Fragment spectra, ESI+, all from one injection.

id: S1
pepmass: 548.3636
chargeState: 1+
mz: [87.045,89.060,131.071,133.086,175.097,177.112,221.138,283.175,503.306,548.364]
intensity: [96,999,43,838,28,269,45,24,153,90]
ion: ["C4H7O2+","C4H9O2+","C6H11O3+",null,null,"C8H17O4+","C10H21O5+",null,"C22H47O12+ (C2H7N lost)","C24H54NO12+ (precursor)"]
C24H54NO12+; most likely C24H50O12 as [M+NH4]+. No structure assigned. Eluted at 256 s.
Chance of each structure for C24H50O12 [M+NH4]+: CCOCCOCCOCCOCCOCCOCCOCCOCCOCCOCCOCCO (in silico) 0.13 | something else 0.87

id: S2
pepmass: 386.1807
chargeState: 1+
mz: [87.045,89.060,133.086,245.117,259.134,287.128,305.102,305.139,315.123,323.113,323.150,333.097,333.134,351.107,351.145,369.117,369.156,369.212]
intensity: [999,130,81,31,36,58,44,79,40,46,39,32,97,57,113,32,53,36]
ion: ["C4H7O2+","C4H9O2+",null,null,null,"C17H19O4+ (CH9NO4 lost)","C16H17O6+ (C2H11NO2 lost)","C17H21O5+ (CH7NO3 lost)",null,"C16H19O7+ (C2H9NO lost)",null,null,"C18H21O6+ (2 H2O + NH3 lost)",null,"C18H23O7+ (H2O + NH3 lost)",null,"C18H25O8+ (NH3 lost)",null]
C18H28NO8+; most likely C18H24O8 as [M+NH4]+. No structure assigned. Eluted at 257 s.

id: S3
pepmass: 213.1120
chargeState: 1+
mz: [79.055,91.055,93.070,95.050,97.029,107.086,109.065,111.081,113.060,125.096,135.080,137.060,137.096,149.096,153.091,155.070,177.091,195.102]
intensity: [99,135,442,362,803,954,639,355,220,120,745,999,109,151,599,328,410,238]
ion: ["C6H7+ (C5H10O4 lost)","C7H7+ (C4H10O4 lost)","C7H9+ (C4H8O4 lost)","C6H7O+ (C5H10O3 lost)","C5H5O2+ (C6H12O2 lost)","C8H11+ (C3H6O4 lost)","C7H9O+ (C4H8O3 lost)","C7H11O+ (C4H6O3 lost)","C6H9O2+ (C5H8O2 lost)","C8H13O+ (C3H4O3 lost)","C9H11O+ (C2H6O3 lost)","C8H9O2+ (C3H8O2 lost)","C9H13O+ (C2H4O3 lost)","C10H13O+ (CH2O2 + H2O lost)","C9H13O2+ (C2H4O2 lost)","C8H11O3+ (C3H6O lost)","C11H13O2+ (2 H2O lost)","C11H15O3+ (H2O lost)"]
C11H17O4+; most likely C11H16O4 as [M+H]+. No structure assigned. Eluted at 258 s.

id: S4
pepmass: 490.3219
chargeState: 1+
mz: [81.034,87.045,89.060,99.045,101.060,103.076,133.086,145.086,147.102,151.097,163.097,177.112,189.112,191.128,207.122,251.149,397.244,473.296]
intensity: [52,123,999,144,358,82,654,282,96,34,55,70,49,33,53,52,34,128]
ion: ["C5H5O+","C4H7O2+","C4H9O2+","C5H7O2+","C5H9O2+","C5H11O2+",null,"C7H13O3+","C7H15O3+",null,"C7H15O4+","C8H17O4+","C9H17O4+",null,"C9H19O5+","C11H23O6+",null,"C21H45O11+ (NH3 lost)"]
C21H48NO11+; most likely C21H44O11 as [M+NH4]+. No structure assigned. Eluted at 259 s.
Chance of each structure for C21H44O11 [M+NH4]+: COCCOCCOCCOCCOCCOCCOCCOCCOCCOCCO 0.09 | CC(O)COCCOCCOCCOCCOCCOCCOCCOCCOCCO 0.04 | something else 0.87

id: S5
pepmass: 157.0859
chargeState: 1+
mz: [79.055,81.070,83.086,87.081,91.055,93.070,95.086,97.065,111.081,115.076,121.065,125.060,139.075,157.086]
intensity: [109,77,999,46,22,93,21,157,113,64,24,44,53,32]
ion: ["C6H7+ (C2H6O3 lost)","C6H9+ (C2H4O3 lost)","C6H11+ (C2H2O3 lost)","C5H11O+ (C3H2O2 lost)",null,"C7H9+ (CH2O2 + H2O lost)",null,"C6H9O+ (C2H4O2 lost)","C7H11O+ (CH2O2 lost)","C6H11O2+ (C2H2O lost)",null,"C7H9O2+ (CH4O lost)","C8H11O2+ (H2O lost)","C8H13O3+ (precursor)"]
The ion is C8H13O3+. Eluted at 259 s.

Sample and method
Source given for the study: environmental samples
MS platform: Q Exactive
Treatment: xenobiotic mix spike
Dose: 100 ng
Material: seawater extracted on PPL resin
Setting: coastal seawater pier
Storage ph: 2
Time: 20 h
Title: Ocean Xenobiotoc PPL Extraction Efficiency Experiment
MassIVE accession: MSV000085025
